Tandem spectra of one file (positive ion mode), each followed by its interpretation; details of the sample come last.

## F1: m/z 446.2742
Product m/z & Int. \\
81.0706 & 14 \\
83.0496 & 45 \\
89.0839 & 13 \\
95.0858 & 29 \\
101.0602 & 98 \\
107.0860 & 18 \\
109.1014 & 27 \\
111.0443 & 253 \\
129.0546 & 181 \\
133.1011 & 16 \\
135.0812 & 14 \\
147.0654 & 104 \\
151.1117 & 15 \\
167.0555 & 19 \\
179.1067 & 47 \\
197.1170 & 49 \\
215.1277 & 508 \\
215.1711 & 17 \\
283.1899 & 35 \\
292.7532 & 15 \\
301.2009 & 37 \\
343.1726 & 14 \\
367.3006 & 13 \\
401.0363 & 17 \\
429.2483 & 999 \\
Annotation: Ion formula C22H40NO8+; adduct and structure open. Confidence 1.00. Observed at 616 s.
Peaks: 429.2483 = C22H37O8+ | 215.1277 = C11H19O4+ | 197.1170 = C11H17O3+ | 179.1067 = C11H15O2+ | 147.0654 = C6H11O4+ | 129.0546 = C6H9O3+ | 111.0443 = C6H7O2+ | 101.0602 = C5H9O2+ | 83.0496 = C5H7O+

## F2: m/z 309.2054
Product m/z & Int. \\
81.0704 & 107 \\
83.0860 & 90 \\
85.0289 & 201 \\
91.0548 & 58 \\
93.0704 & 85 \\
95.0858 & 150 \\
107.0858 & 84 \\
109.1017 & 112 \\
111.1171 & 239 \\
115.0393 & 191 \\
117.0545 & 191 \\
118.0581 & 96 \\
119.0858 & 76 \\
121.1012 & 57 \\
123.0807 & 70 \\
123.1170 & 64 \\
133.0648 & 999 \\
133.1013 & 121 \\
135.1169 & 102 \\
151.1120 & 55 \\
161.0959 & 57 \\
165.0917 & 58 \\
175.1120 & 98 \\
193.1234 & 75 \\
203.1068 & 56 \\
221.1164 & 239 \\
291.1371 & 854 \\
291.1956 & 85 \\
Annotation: Ion formula C18H29O4+; adduct and structure open. Confidence 0.91. Observed at 617 s.
Peaks: 291.1956 = C18H27O3+ | 193.1234 = C12H17O2+ | 175.1120 = C12H15O+ | 165.0917 = C10H13O2+ | 161.0959 = C11H13O+ | 151.1120 = C10H15O+ | 135.1169 = C10H15+ | 133.1013 = C10H13+ | 133.0648 = C9H9O+ | 123.1170 = C9H15+ | 123.0807 = C8H11O+ | 121.1012 = C9H13+ | 119.0858 = C9H11+ | 117.0545 = C5H9O3+ | 115.0393 = C5H7O3+ | 111.1171 = C8H15+ | 109.1017 = C8H13+ | 107.0858 = C8H11+ | 95.0858 = C7H11+ | 93.0704 = C7H9+ | 91.0548 = C7H7+ | 85.0289 = C4H5O2+ | 83.0860 = C6H11+ | 81.0704 = C6H9+

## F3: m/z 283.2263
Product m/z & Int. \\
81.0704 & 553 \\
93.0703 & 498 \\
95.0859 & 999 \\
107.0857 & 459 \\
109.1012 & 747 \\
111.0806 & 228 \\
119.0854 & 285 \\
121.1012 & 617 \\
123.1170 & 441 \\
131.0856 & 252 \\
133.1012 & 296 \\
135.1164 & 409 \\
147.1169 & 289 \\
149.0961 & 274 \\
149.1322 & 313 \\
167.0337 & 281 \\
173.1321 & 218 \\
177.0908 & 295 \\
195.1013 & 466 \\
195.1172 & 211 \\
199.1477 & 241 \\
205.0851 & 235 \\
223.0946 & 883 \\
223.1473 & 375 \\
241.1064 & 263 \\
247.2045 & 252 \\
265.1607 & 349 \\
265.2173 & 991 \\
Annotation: Ion formula C17H31O3+; adduct and structure open. Confidence 0.99. Observed at 618 s.
Peaks: 265.2173 = C17H29O2+ | 199.1477 = C15H19+ | 149.1322 = C11H17+ | 149.0961 = C10H13O+ | 147.1169 = C11H15+ | 135.1164 = C10H15+ | 133.1012 = C10H13+ | 131.0856 = C10H11+ | 123.1170 = C9H15+ | 121.1012 = C9H13+ | 119.0854 = C9H11+ | 111.0806 = C7H11O+ | 109.1012 = C8H13+ | 107.0857 = C8H11+ | 95.0859 = C7H11+ | 93.0703 = C7H9+ | 81.0704 = C6H9+

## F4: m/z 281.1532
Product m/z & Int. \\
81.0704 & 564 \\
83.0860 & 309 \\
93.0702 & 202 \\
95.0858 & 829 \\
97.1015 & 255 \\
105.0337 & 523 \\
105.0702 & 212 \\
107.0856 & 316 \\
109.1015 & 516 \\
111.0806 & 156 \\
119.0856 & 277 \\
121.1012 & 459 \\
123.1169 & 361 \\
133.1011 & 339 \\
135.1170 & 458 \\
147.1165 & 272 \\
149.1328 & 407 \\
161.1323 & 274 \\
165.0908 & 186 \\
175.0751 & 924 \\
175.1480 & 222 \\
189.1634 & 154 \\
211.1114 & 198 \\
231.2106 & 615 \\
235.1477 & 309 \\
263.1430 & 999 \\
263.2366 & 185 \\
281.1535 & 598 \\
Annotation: Ion formula C19H21O2+; adduct and structure open. Confidence 0.99. Observed at 618 s.
Peaks: 281.1535 = C19H21O2+ precursor | 263.1430 = C19H19O+ | 235.1477 = C18H19+ | 211.1114 = C15H15O+ | 175.0751 = C11H11O2+ | 165.0908 = C10H13O2+ | 161.1323 = C12H17+ | 149.1328 = C11H17+ | 147.1165 = C11H15+ | 135.1170 = C10H15+ | 133.1011 = C10H13+ | 123.1169 = C9H15+ | 121.1012 = C9H13+ | 119.0856 = C9H11+ | 111.0806 = C7H11O+ | 109.1015 = C8H13+ | 107.0856 = C8H11+ | 105.0702 = C8H9+ | 105.0337 = C7H5O+ | 97.1015 = C7H13+ | 95.0858 = C7H11+ | 93.0702 = C7H9+ | 83.0860 = C6H11+ | 81.0704 = C6H9+

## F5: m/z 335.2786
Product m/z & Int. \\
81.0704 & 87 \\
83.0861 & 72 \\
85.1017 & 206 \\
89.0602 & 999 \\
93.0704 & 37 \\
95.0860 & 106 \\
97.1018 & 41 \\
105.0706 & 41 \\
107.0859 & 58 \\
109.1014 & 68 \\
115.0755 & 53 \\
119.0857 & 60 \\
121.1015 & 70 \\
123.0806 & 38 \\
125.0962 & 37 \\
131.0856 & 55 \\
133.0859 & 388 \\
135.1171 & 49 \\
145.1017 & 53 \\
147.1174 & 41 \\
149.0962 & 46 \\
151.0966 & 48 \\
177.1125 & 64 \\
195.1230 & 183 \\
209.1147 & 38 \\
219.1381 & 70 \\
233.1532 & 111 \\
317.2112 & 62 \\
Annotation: Likely formula C18H38O5 ([M+H]+, ion C18H39O5+). Confidence 0.95. Observed at 621 s.
Peaks: 195.1230 = C8H19O5+ | 151.0966 = C6H15O4+ | 149.0962 = C10H13O+ | 147.1174 = C11H15+ | 145.1017 = C11H13+ | 135.1171 = C10H15+ | 131.0856 = C10H11+ | 121.1015 = C9H13+ | 119.0857 = C9H11+ | 115.0755 = C6H11O2+ | 109.1014 = C8H13+ | 107.0859 = C8H11+ | 105.0706 = C8H9+ | 97.1018 = C7H13+ | 95.0860 = C7H11+ | 85.1017 = C6H13+ | 83.0861 = C6H11+ | 81.0704 = C6H9+
Candidates for C18H38O5 [M+H]+, with the chance of each: 2-[2-[2-(2-decoxyethoxy)ethoxy]ethoxy]ethanol, CCCCCCCCCCOCCOCCOCCOCCO, p=0.30 | 2-[2-[2-[2-(3-methylnonoxy)ethoxy]ethoxy]ethoxy]ethanol, CCCCCCC(C)CCOCCOCCOCCOCCO, p=0.07 | 2-[2-[2-[2-(8-methylnonoxy)ethoxy]ethoxy]ethoxy]ethanol, CC(C)CCCCCCCOCCOCCOCCOCCO, p=0.06 | 2-[2-[2-[2-(7-methylnonoxy)ethoxy]ethoxy]ethoxy]ethanol, CCC(C)CCCCCCOCCOCCOCCOCCO, p=0.03 | other, p=0.54

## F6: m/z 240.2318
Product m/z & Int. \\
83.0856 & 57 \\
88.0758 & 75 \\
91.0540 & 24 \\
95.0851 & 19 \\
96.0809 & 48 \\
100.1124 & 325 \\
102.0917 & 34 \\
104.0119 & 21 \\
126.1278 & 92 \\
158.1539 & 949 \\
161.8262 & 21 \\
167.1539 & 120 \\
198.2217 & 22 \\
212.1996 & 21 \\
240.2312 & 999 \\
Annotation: Ion formula C15H30NO+; adduct and structure open. Confidence 1.00. Observed at 622 s.
Peaks: 240.2312 = C15H30NO+ precursor | 158.1539 = C9H20NO+ | 126.1278 = C8H16N+ | 100.1124 = C6H14N+ | 96.0809 = C6H10N+ | 88.0758 = C4H10NO+ | 83.0856 = C6H11+

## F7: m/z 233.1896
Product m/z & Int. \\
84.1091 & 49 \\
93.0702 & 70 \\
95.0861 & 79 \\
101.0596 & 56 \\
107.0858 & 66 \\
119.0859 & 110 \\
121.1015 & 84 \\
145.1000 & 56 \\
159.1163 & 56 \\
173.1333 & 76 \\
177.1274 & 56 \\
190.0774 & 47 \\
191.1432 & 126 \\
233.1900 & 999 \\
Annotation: Ion formula C16H25O+; adduct and structure open. Confidence 0.99. Observed at 627 s.
Peaks: 233.1900 = C16H25O+ precursor | 191.1432 = C13H19O+ | 177.1274 = C12H17O+ | 173.1333 = C13H17+ | 159.1163 = C12H15+ | 121.1015 = C9H13+ | 119.0859 = C9H11+ | 107.0858 = C8H11+ | 95.0861 = C7H11+ | 93.0702 = C7H9+

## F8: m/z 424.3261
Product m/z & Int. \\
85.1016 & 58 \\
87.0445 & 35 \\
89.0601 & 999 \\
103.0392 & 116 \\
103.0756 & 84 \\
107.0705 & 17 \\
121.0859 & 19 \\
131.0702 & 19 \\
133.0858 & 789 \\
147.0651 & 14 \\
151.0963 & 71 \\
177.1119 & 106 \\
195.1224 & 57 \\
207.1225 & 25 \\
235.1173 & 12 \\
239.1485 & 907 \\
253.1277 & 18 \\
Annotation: Likely formula C21H42O7 ([M+NH4]+, ion C21H46NO7+). Likely class: Carboxylic acids and derivatives. Confidence 0.98. Observed at 635 s.
Peaks: 239.1485 = C10H23O6+ | 195.1224 = C8H19O5+ | 177.1119 = C8H17O4+ | 151.0963 = C6H15O4+ | 133.0858 = C6H13O3+ | 103.0756 = C5H11O2+ | 103.0392 = C4H7O3+ | 89.0601 = C4H9O2+ | 85.1016 = C6H13+
Candidates for C21H42O7 [M+NH4]+, with the chance of each: CCCCCCCCCCCOCCOCCOCCOCCOCC(=O)O, p=0.30 | CCCCCCCCCCCOC(=O)COCCOCCOCCOCCO (in silico), p=0.05 | other, p=0.65

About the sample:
Source given for the study: environmental samples
Instrument: Q Exactive
Material: seawater dissolved organic matter
Depth (m): 10
Method: C18 reverse phase, Q Exactive
Setting: reef
Extract: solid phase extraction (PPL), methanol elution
Dataset: DOM samples from Aruba 2019
Keywords: dissolved organic matter
